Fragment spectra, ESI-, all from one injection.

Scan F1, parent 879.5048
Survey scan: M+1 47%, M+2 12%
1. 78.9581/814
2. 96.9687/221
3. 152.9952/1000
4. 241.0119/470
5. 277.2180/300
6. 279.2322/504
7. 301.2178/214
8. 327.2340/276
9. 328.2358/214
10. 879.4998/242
Assigned ions: 327.2340 C22H31O2-, 277.2180 C18H29O2-, 241.0119 C6H10O8P-. [M-H]- of PI 38:7, C47H77O13P (rule-based lipid annotation). Sum composition; the individual chains are not resolved. It comes off at 7.9 min.

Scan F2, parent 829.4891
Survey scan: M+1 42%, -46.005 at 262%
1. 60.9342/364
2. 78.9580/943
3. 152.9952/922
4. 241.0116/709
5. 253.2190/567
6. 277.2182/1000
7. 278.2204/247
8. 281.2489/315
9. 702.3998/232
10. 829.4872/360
Fragment formulas: 277.2182 C18H29O2-, 253.2190 C16H29O2-. Level 3: PI 16:1_18:3 | C43H75O13P | [M-H]-. It comes off at 7.9 min.

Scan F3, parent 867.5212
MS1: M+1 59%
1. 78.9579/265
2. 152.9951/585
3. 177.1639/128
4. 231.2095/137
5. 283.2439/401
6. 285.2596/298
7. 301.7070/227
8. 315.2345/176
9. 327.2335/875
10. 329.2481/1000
Assigned ions: 315.2345 C21H31O2-, 285.2596 C21H33-, 283.2439 C21H31-. Level 3: PG 22:5_22:6 | C50H77O10P | [M-H]-. It comes off at 7.9 min.

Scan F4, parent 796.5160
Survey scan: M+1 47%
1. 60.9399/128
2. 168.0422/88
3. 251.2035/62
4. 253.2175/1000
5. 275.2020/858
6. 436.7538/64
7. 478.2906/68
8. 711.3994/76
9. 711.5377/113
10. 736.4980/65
Peaks explained: 275.2020 C18H27O2-, 253.2175 C16H29O2-. [M+HCOO]- of PC 16:1_18:4, C42H74NO8P (rule-based lipid annotation). Double-bond positions are not determined. It comes off at 8.0 min.

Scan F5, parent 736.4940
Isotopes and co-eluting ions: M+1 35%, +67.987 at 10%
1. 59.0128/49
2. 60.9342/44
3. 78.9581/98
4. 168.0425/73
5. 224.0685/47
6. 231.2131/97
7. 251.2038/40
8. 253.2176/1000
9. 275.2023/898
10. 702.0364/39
Assigned ions: 275.2023 C18H27O2-, 253.2176 C16H29O2-, 231.2131 C17H27-. C41H71NO8P-; most likely C41H72NO8P as [M-H]-. No structure assigned. Class: Glycerophospholipids. It comes off at 8.0 min.
Ranked candidates for C41H72NO8P [M-H]-: 25% CCC=CCC=CCC=CCC=CCCCCC(=O)OC(COC(=O)CCCCCCCC=CCCCCCC)COP(=O)(O)OCCN(C)C | 12% CCC=CCC=CCC=CCC=CCCCCC(=O)OCC(COP(=O)(O)OCCN(C)C)OC(=O)CCCCCCCC=CCCCCCC | 63% something else

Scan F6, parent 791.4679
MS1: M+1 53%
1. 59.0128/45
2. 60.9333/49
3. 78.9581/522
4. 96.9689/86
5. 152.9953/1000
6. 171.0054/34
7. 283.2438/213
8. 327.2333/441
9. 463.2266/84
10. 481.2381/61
Assigned ions: 481.2381 C25H38O7P-, 463.2266 C25H36O6P-, 283.2438 C21H31-. Head-group and chain ions give phosphatidic acid: PA 22:6_22:6, C47H69O8P, [M-H]-. It comes off at 8.0 min.

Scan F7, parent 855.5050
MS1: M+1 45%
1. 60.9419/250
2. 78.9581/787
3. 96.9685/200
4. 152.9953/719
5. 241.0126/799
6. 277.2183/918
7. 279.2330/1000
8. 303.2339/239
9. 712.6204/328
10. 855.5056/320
Assigned ions: 303.2339 C20H31O2-, 279.2330 C18H31O2-, 277.2183 C18H29O2-, 241.0126 C6H10O8P-. Lipid: PI 18:2_18:3 (C45H77O13P, [M-H]-). It comes off at 8.1 min.

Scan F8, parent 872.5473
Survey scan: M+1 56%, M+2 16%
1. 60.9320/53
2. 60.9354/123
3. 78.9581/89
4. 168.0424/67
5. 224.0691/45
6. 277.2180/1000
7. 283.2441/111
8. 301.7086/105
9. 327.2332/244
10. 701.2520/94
Peaks explained: 283.2441 C21H31-, 277.2180 C18H29O2-. C49H79NO10P-; most likely C48H78NO8P as [M+HCOO]-. No structure assigned. Class: Glycerophospholipids. It comes off at 8.2 min.

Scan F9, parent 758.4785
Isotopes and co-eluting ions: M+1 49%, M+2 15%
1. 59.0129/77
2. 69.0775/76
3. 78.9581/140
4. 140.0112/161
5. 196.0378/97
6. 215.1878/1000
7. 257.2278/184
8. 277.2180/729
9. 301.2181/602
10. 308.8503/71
Peaks explained: 301.2181 C20H29O2-, 277.2180 C18H29O2-, 257.2278 C19H29-. Head-group and chain ions give phosphatidylethanolamine: PE 18:3_20:5, C43H70NO8P, [M-H]-. It comes off at 8.2 min.

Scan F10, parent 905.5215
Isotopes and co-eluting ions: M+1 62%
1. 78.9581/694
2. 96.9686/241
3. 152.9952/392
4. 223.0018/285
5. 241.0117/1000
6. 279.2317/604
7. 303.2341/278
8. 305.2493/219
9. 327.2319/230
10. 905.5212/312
Peaks explained: 327.2319 C15H36O5P-, 303.2341 C20H31O2-, 223.0018 C6H8O7P-. phosphatidylinositol; PI 20:4_20:4; C49H79O13P; [M-H]-. Double-bond positions are not determined. It comes off at 8.2 min.

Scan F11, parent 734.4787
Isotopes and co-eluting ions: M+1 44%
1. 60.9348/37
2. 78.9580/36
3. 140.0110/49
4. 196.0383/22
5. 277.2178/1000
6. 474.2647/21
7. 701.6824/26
Head-group and chain ions give phosphatidylethanolamine: PE 18:3_18:3, C41H70NO8P, [M-H]-. It comes off at 8.2 min.

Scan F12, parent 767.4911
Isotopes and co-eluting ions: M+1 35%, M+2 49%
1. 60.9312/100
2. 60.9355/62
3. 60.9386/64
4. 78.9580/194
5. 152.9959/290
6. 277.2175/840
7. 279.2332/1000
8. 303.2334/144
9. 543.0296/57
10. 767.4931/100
Assigned ions: 279.2332 C18H31O2-, 277.2175 C18H29O2-. [M-H]- of PG 18:2_18:3, C42H73O10P (rule-based lipid annotation). It comes off at 8.2 min.

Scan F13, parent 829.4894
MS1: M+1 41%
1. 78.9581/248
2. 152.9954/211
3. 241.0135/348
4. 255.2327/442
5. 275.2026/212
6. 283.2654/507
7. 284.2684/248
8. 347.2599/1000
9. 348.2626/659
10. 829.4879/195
Assigned ions: 347.2599 C22H35O3-, 283.2654 C18H35O2-, 275.2026 C18H27O2-, 241.0135 C6H10O8P-. Fragments are those of a phosphatidylinositol. Mass fits PI 34:4, C43H75O13P, as [M-H]-. It comes off at 8.2 min.

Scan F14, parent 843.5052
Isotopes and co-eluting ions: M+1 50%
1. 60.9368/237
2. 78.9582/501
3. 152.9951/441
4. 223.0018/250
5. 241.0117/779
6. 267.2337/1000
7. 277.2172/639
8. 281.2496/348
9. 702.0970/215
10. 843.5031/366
Fragment formulas: 281.2496 C18H33O2-, 267.2337 C17H31O2-. [M-H]- of PI 17:1_18:3, C44H77O13P (rule-based lipid annotation). It comes off at 8.3 min.

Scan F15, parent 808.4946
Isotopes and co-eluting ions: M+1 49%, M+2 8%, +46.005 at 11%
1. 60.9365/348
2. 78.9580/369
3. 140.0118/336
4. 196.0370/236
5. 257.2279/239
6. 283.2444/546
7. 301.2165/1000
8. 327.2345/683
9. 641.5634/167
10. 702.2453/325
Main product ions: 327.2345 C22H31O2-, 283.2444 C21H31-, 257.2279 C19H29-, 140.0118 C2H7NO4P-. [M-H]- of PE 20:5_22:6, C47H72NO8P (rule-based lipid annotation). It comes off at 8.4 min.

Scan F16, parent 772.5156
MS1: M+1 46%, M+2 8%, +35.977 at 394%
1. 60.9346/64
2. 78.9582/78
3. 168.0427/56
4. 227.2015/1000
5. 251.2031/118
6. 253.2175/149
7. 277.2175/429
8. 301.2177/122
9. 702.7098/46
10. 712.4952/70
Main product ions: 277.2175 C18H29O2-, 253.2175 C16H29O2-. Fragments are those of a phosphatidylcholine. Mass fits PC 14:0_18:3, C40H74NO8P, as [M+HCOO]-. It comes off at 8.4 min.

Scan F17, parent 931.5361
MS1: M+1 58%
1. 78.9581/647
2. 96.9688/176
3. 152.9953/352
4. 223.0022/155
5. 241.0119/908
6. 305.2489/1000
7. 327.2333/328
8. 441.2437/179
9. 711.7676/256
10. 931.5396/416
Main product ions: 305.2489 C20H33O2-, 223.0022 C6H8O7P-. Lipid: PI 20:3_22:6 (C51H81O13P, [M-H]-). It comes off at 8.4 min.

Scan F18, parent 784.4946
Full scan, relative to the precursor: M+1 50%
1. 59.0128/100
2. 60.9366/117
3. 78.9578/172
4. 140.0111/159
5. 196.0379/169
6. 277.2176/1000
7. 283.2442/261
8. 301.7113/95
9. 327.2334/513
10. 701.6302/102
Fragment formulas: 283.2442 C21H31-, 277.2176 C18H29O2-. [M-H]- of PE 18:3_22:6, C45H72NO8P (rule-based lipid annotation). Double-bond positions are not determined. It comes off at 8.5 min.

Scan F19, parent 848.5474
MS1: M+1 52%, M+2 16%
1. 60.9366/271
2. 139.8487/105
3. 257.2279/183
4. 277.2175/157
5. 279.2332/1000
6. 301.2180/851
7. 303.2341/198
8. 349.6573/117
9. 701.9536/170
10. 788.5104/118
Main product ions: 303.2341 C20H31O2-, 301.2180 C20H29O2-, 279.2332 C18H31O2-. C47H79NO10P-; most likely C46H78NO8P as [M+HCOO]-. No structure assigned. Class: Glycerophospholipids. It comes off at 8.5 min.

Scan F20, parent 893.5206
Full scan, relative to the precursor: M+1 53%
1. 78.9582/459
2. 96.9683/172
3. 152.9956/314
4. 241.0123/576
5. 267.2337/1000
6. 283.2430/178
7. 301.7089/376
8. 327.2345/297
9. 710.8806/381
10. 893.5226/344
Main product ions: 267.2337 C17H31O2-, 241.0123 C6H10O8P-. Fragments are those of a phosphatidylinositol. Mass fits PI 17:1_22:6, C48H79O13P, as [M-H]-. It comes off at 8.5 min.

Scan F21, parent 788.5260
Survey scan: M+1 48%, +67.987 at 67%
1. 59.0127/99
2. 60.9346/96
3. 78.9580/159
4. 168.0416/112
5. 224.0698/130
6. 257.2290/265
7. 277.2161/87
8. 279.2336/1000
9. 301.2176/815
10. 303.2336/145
Main product ions: 301.2176 C20H29O2-, 279.2336 C18H31O2-. C45H75NO8P-; most likely C45H76NO8P as [M-H]-. No structure assigned. Class: Glycerophospholipids. It comes off at 8.6 min.
Ranked candidates for C45H76NO8P [M-H]-: 30% CCC=CCC=CCC=CCC=CCC=CCCCC(=O)OC(COC(=O)CCCCCCCC=CCC=CCCCCC)COP(=O)(O)OCCN(C)C | 27% CCC=CCC=CCC=CCC=CCC=CCCCC(=O)OCC(COP(=O)(O)OCCN(C)C)OC(=O)CCCCCCCC=CCC=CCCCCC | 43% something else

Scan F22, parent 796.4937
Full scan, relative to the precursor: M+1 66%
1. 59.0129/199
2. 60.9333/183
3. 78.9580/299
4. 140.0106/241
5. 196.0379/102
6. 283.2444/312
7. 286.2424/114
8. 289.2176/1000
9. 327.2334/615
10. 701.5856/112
Main product ions: 289.2176 C19H29O2-, 283.2444 C21H31-. Head-group and chain ions give phosphatidylethanolamine: PE 19:4_22:6, C46H72NO8P, [M-H]-. It comes off at 8.6 min.

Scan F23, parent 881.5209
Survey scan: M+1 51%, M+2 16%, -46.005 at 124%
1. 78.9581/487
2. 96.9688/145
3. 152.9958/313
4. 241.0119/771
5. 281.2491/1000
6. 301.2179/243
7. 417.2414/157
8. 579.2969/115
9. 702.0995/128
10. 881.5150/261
Fragments: 281.2491 C18H33O2-, 152.9958 C3H6O5P-. phosphatidylinositol; PI 18:1_20:5; C47H79O13P; [M-H]-. It comes off at 8.6 min.

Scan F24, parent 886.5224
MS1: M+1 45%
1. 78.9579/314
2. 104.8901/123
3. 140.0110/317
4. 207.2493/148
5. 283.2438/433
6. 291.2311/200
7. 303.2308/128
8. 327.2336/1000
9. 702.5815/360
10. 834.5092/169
[M+CF3COO]- of PE O-40:8, C45H76NO7P. Another ion of the same compound would help confirm this. It comes off at 8.6 min.

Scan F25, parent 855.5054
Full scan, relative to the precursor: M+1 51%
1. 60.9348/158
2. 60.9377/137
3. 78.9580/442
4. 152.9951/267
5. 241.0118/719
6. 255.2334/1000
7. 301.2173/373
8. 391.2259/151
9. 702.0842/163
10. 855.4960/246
Fragments are those of a phosphatidylinositol. Mass fits PI 16:0_20:5, C45H77O13P, as [M-H]-. It comes off at 8.6 min.

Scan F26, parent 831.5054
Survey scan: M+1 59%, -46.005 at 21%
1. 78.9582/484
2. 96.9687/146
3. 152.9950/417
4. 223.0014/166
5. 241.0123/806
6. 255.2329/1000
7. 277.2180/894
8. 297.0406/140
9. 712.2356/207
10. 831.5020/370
Main product ions: 277.2180 C18H29O2-, 241.0123 C6H10O8P-, 223.0014 C6H8O7P-. Head-group and chain ions give phosphatidylinositol: PI 16:0_18:3, C43H77O13P, [M-H]-. It comes off at 8.7 min.

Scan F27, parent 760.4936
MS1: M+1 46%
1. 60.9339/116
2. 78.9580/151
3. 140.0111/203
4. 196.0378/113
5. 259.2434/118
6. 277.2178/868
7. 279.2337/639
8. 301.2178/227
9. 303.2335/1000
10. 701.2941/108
Fragment formulas: 303.2335 C20H31O2-, 301.2178 C20H29O2-, 279.2337 C18H31O2-, 277.2178 C18H29O2-. [M-H]- of PE 18:3_20:4, C43H72NO8P (rule-based lipid annotation). It comes off at 8.7 min.

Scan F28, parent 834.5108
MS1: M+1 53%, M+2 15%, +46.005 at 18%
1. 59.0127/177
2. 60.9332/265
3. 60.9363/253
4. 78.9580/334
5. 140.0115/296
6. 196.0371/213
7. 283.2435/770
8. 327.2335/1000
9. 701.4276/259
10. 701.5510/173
[M-H]- of PE 22:6_22:6, C49H74NO8P (rule-based lipid annotation). It comes off at 8.7 min.

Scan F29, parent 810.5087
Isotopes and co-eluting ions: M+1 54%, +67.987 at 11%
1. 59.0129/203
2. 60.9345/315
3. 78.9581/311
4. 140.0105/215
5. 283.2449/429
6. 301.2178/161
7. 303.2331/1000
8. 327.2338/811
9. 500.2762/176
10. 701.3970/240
Main product ions: 327.2338 C22H31O2-, 303.2331 C20H31O2-, 283.2449 C21H31-. C47H73NO8P-; most likely C47H74NO8P as [M-H]-. No structure assigned. Class: Glycerophospholipids. It comes off at 8.8 min.

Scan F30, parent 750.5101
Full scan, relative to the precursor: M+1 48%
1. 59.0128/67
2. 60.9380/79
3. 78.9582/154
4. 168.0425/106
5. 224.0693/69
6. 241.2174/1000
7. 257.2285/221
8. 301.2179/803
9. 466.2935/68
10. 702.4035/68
C42H73NO8P-; most likely C42H74NO8P as [M-H]-. No structure assigned. Class: Glycerophospholipids. It comes off at 8.8 min.
Ranked candidates for C42H74NO8P [M-H]-: 24% PE-NMe2(15:0/20:5(5Z,8Z,11Z,14Z,17Z)), CCC=CCC=CCC=CCC=CCC=CCCCC(=O)OC(COC(=O)CCCCCCCCCCCCCC)COP(=O)(O)OCCN(C)C | 23% PE-NMe2(20:5(5Z,8Z,11Z,14Z,17Z)/15:0), CCC=CCC=CCC=CCC=CCC=CCCCC(=O)OCC(COP(=O)(O)OCCN(C)C)OC(=O)CCCCCCCCCCCCCC | 53% something else

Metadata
Organism or sample type: Danio rerio
MS platform: Thermo Q Exactive HF-X Orbitrap
Method: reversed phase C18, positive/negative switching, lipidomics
Time: 4 weeks
Material: muscle
Genotype: wild type
Sample: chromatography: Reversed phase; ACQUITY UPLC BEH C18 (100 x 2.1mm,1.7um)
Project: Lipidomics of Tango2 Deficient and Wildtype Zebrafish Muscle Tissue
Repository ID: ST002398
